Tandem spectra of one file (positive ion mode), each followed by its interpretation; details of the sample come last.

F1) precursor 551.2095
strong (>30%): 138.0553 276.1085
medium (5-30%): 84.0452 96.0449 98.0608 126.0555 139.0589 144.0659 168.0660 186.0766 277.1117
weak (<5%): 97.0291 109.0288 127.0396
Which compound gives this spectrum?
Ion formula C22H35N2O14+; adduct and structure open. Retention 2.0 min.
Assigned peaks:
84.0452: C4H6NO+
96.0449: C5H6NO+
98.0608: C5H8NO+
126.0555: C6H8NO2+
138.0553: C7H8NO2+
144.0659: C6H10NO3+
168.0660: C8H10NO3+
186.0766: C8H12NO4+
276.1085: C11H18NO7+

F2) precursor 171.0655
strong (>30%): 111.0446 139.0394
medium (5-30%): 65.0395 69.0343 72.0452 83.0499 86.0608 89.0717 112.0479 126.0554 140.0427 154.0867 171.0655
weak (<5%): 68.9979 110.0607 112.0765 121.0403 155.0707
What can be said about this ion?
Ion C8H11O4+, likely [M+H]+ of C8H10O4; structure open. Retention 2.0 min.
Assigned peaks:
65.0395: C5H5+
68.9979: C3HO2+
69.0343: C4H5O+
83.0499: C5H7O+
111.0446: C6H7O2+
139.0394: C7H7O3+
171.0655: precursor

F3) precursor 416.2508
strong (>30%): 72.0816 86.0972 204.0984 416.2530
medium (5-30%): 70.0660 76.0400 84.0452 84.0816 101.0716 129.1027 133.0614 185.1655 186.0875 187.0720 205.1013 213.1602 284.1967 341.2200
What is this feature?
Ion C18H34N5O6+, likely [M+H]+ of C18H33N5O6; structure open. Retention 2.0 min.
Assigned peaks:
70.0660: C4H8N+
72.0816: C4H10N+
76.0400: C2H6NO2+
84.0452: C4H6NO+
84.0816: C5H10N+
86.0972: C5H12N+
101.0716: C4H9N2O+
129.1027: C6H13N2O+
133.0614: C4H9N2O3+
185.1655: C10H21N2O+
186.0875: C7H12N3O3+
187.0720: C7H11N2O4+
204.0984: C7H14N3O4+
213.1602: C11H21N2O2+
341.2200: C16H29N4O4+
416.2530: precursor

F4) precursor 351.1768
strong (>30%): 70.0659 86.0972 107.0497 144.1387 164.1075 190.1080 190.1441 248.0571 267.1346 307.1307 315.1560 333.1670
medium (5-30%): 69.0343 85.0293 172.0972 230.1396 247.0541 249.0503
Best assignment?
Ion C14H27N2O8+, likely [M+H]+ of C14H26N2O8; structure open. Retention 2.0 min.
Assigned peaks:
69.0343: C4H5O+
70.0659: C4H8N+
85.0293: C4H5O2+
86.0972: C5H12N+
107.0497: C7H7O+
144.1387: C8H18NO+
164.1075: C10H14NO+
172.0972: C8H14NO3+
190.1080: C8H16NO4+
190.1441: C9H20NO3+
230.1396: C11H20NO4+
267.1346: C13H19N2O4+
315.1560: C14H23N2O6+
333.1670: C14H25N2O7+

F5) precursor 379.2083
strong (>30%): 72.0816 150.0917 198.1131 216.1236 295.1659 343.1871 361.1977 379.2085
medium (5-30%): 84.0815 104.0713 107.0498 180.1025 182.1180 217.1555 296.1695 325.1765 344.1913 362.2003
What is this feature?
Ion C16H31N2O8+, likely [M+H]+ of C16H30N2O8; structure open. Retention 2.0 min.
Assigned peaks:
72.0816: C4H10N+
84.0815: C5H10N+
104.0713: C4H10NO2+
107.0498: C7H7O+
150.0917: C9H12NO+
180.1025: C10H14NO2+
182.1180: C10H16NO2+
198.1131: C10H16NO3+
216.1236: C10H18NO4+
217.1555: C10H21N2O3+
295.1659: C15H23N2O4+
379.2085: precursor
Possible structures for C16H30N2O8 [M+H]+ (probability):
CC(C)C(NC(=O)C(NCC(=O)C(O)C(O)C(O)CO)C(C)C)C(=O)O (in silico), p=0.12
CC(C)C(NC(=O)C(NCC1(O)OC(CO)C(O)C1O)C(C)C)C(=O)O (in silico), p=0.04
other, p=0.84

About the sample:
Organism: Cyrtopodium glutiniferum
Acquired on: Q Exactive Plus
Study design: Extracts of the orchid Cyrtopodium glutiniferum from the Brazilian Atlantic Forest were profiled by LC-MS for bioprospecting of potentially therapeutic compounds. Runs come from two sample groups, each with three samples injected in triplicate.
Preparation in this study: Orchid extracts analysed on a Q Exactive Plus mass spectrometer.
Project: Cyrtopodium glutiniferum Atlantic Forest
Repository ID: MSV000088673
